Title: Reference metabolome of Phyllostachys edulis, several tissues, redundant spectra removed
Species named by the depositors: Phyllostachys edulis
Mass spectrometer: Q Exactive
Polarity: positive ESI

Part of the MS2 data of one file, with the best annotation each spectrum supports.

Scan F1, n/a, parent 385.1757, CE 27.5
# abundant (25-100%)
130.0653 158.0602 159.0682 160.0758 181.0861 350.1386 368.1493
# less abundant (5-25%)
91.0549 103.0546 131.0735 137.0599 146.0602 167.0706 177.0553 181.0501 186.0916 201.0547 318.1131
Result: Tentative composition C21H25N2O5+.
Peak assignments: 91.0549 C7H7+ | 103.0546 C8H7+ | 130.0653 C9H8N+ | 131.0735 C9H9N+• | 137.0599 C8H9O2+ | 146.0602 C9H8NO+ | 158.0602 C10H8NO+ | 159.0682 C10H9NO+• | 160.0758 C10H10NO+ | 167.0706 C9H11O3+ | 177.0553 C10H9O3+ | 181.0501 C9H9O4+ | 181.0861 C10H13O3+ | 186.0916 C12H12NO+ | 201.0547 C12H9O3+ | 318.1131 C20H16NO3+ (loss of CH9NO2) | 350.1386 C21H20NO4+ (loss of H2O + NH3) | 368.1493 C21H22NO5+ (loss of NH3)

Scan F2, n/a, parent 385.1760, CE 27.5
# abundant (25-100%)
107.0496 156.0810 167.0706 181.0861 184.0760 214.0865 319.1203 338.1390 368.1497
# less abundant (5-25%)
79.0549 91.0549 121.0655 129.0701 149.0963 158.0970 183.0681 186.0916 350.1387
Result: C21H25N2O5+ fits the precursor and fragments; [M+H]+ of C21H24N2O5. Structure not assigned.
Peak assignments: 79.0549 C6H7+ | 91.0549 C7H7+ | 107.0496 C7H7O+ | 121.0655 C8H9O+ | 129.0701 C10H9+ | 149.0963 C10H13O+ | 156.0810 C11H10N+ | 158.0970 C11H12N+ | 167.0706 C9H11O3+ | 181.0861 C10H13O3+ | 183.0681 C12H9NO+• | 184.0760 C12H10NO+ | 186.0916 C12H12NO+ | 214.0865 C13H12NO2+ | 319.1203 C20H17NO3+• | 338.1390 C20H20NO4+ (loss of CH5NO) | 350.1387 C21H20NO4+ (loss of H2O + NH3) | 368.1497 C21H22NO5+ (loss of NH3)

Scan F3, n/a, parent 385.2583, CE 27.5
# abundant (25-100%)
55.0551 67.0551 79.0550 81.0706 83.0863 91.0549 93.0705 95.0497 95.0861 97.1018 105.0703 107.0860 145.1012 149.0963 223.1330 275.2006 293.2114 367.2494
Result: Ion formula C21H37O6+; adduct and structure open.
Peak assignments: 55.0551 C4H7+ | 67.0551 C5H7+ | 79.0550 C6H7+ | 81.0706 C6H9+ | 83.0863 C6H11+ | 91.0549 C7H7+ | 93.0705 C7H9+ | 95.0497 C6H7O+ | 95.0861 C7H11+ | 97.1018 C7H13+ | 105.0703 C8H9+ | 107.0860 C8H11+ | 145.1012 C11H13+ | 149.0963 C10H13O+ | 223.1330 C13H19O3+ | 275.2006 C18H27O2+ | 293.2114 C18H29O3+ (loss of C3H8O3) | 367.2494 C21H35O5+ (loss of H2O)

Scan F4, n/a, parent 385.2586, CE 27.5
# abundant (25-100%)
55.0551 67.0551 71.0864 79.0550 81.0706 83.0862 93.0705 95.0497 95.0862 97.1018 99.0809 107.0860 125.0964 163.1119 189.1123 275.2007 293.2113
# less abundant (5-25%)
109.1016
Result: Ion formula C21H37O6+; adduct and structure open.
Peak assignments: 55.0551 C4H7+ | 67.0551 C5H7+ | 71.0864 C5H11+ | 79.0550 C6H7+ | 81.0706 C6H9+ | 83.0862 C6H11+ | 93.0705 C7H9+ | 95.0497 C6H7O+ | 95.0862 C7H11+ | 97.1018 C7H13+ | 99.0809 C6H11O+ | 107.0860 C8H11+ | 109.1016 C8H13+ | 125.0964 C8H13O+ | 163.1119 C11H15O+ | 189.1123 C9H17O4+ | 275.2007 C18H27O2+ | 293.2113 C18H29O3+ (loss of C3H8O3)

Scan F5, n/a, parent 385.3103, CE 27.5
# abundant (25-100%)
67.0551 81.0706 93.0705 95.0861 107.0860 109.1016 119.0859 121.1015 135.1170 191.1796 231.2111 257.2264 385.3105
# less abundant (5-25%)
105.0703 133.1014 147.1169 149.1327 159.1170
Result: Ion formula C26H41O2+; adduct and structure open. Class: Steroids and steroid derivatives.
Peak assignments: 67.0551 C5H7+ | 81.0706 C6H9+ | 93.0705 C7H9+ | 95.0861 C7H11+ | 105.0703 C8H9+ | 107.0860 C8H11+ | 109.1016 C8H13+ | 119.0859 C9H11+ | 121.1015 C9H13+ | 133.1014 C10H13+ | 135.1170 C10H15+ | 147.1169 C11H15+ | 149.1327 C11H17+ | 159.1170 C12H15+ | 191.1796 C14H23+ | 231.2111 C17H27+ | 257.2264 C19H29+ | 385.3105 precursor

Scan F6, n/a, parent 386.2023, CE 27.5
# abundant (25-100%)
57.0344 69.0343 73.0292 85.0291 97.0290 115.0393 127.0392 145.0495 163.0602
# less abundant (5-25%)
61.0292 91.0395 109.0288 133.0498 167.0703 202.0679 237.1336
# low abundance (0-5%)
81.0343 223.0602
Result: Ion C15H32NO10+, likely [M+NH4]+ of C15H28O10; structure open.
Peak assignments: 57.0344 C3H5O+ | 61.0292 C2H5O2+ | 69.0343 C4H5O+ | 73.0292 C3H5O2+ | 81.0343 C5H5O+ | 85.0291 C4H5O2+ | 91.0395 C3H7O3+ | 97.0290 C5H5O2+ | 109.0288 C6H5O2+ | 115.0393 C5H7O3+ | 127.0392 C6H7O3+ | 133.0498 C5H9O4+ | 145.0495 C6H9O4+ | 163.0602 C6H11O5+ | 167.0703 C9H11O3+ | 237.1336 C10H21O6+

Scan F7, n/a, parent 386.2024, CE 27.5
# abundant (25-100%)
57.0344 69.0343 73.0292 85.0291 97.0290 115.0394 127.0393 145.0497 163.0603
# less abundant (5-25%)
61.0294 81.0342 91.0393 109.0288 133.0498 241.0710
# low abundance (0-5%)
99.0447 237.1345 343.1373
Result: Ion C15H32NO10+, likely [M+NH4]+ of C15H28O10; structure open.
Peak assignments: 57.0344 C3H5O+ | 61.0294 C2H5O2+ | 69.0343 C4H5O+ | 73.0292 C3H5O2+ | 81.0342 C5H5O+ | 85.0291 C4H5O2+ | 91.0393 C3H7O3+ | 97.0290 C5H5O2+ | 99.0447 C5H7O2+ | 109.0288 C6H5O2+ | 115.0394 C5H7O3+ | 127.0393 C6H7O3+ | 133.0498 C5H9O4+ | 145.0497 C6H9O4+ | 163.0603 C6H11O5+

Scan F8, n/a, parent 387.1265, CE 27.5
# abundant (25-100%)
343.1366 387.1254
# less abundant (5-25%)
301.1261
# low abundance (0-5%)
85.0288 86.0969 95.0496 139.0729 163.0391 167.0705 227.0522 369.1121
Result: Ion C15H24NaO10+, likely [M+Na]+ of C15H24O10; structure open.
Peak assignments: 85.0288 C4H5O2+ | 139.0729 C6H12NaO2+ | 167.0705 C9H11O3+ | 227.0522 C8H12NaO6+ | 301.1261 C12H22NaO7+ (loss of C3H2O3) | 343.1366 C14H24NaO8+ (loss of CO2) | 387.1254 precursor

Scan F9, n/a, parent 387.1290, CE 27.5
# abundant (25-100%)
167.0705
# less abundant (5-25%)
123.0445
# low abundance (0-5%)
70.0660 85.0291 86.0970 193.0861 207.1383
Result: Ion formula C17H23O10+; adduct and structure open.
Peak assignments: 85.0291 C4H5O2+ | 123.0445 C7H7O2+ | 167.0705 C9H11O3+

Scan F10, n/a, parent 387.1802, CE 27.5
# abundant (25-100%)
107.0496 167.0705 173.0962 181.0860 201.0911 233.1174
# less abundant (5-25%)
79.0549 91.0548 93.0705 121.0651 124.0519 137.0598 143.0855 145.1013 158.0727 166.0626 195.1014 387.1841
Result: Fragransin B2, C22H28O7, [M+H-H2O]+, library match (level 2). SMILES COc1cc(C2OC(c3cc(OC)c(O)c(OC)c3)C(C)C2C)cc(OC)c1O. Compound class: Lignans, neolignans and related compounds > Furanoid lignans.
Peak assignments: 79.0549 C6H7+ | 91.0548 C7H7+ benzyl/tropylium | 93.0705 C7H9+ | 107.0496 C7H7O+ | 121.0651 C8H9O+ | 137.0598 C8H9O2+ | 143.0855 C11H11+ | 145.1013 C11H13+ | 158.0727 C11H10O+• | 166.0626 C9H10O3+• | 167.0705 C9H11O3+ | 173.0962 C12H13O+ | 181.0860 C10H13O3+ | 195.1014 C11H15O3+ | 201.0911 C13H13O2+ | 233.1174 C14H17O3+ | 387.1841 precursor

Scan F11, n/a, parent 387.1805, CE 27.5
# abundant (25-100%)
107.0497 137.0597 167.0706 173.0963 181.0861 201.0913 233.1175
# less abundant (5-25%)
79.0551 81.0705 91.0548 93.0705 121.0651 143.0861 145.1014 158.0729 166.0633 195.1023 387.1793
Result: [M+H-H2O]+, C22H28O7, COc1cc(C2OC(c3cc(OC)c(O)c(OC)c3)C(C)C2C)cc(OC)c1O, Fragransin B2 [level 2]. Class: Lignans, neolignans and related compounds / Furanoid lignans.
Peak assignments: 79.0551 C6H7+ | 81.0705 C6H9+ | 91.0548 C7H7+ benzyl/tropylium | 93.0705 C7H9+ | 107.0497 C7H7O+ | 121.0651 C8H9O+ | 137.0597 C8H9O2+ | 143.0861 C11H11+ | 145.1014 C11H13+ | 158.0729 C11H10O+• | 167.0706 C9H11O3+ | 173.0963 C12H13O+ | 181.0861 C10H13O3+ | 195.1023 C11H15O3+ | 201.0913 C13H13O2+ | 233.1175 C14H17O3+ | 387.1793 precursor

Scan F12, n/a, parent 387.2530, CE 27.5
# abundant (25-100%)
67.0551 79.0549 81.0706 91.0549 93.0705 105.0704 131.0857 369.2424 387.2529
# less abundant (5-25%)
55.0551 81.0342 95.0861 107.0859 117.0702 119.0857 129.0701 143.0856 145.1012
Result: Ion formula C24H35O4+; adduct and structure open.
Peak assignments: 55.0551 C4H7+ | 67.0551 C5H7+ | 79.0549 C6H7+ | 81.0342 C5H5O+ | 81.0706 C6H9+ | 91.0549 C7H7+ | 93.0705 C7H9+ | 95.0861 C7H11+ | 105.0704 C8H9+ | 107.0859 C8H11+ | 117.0702 C9H9+ | 119.0857 C9H11+ | 129.0701 C10H9+ | 131.0857 C10H11+ | 143.0856 C11H11+ | 145.1012 C11H13+ | 369.2424 C24H33O3+ (loss of H2O) | 387.2529 precursor
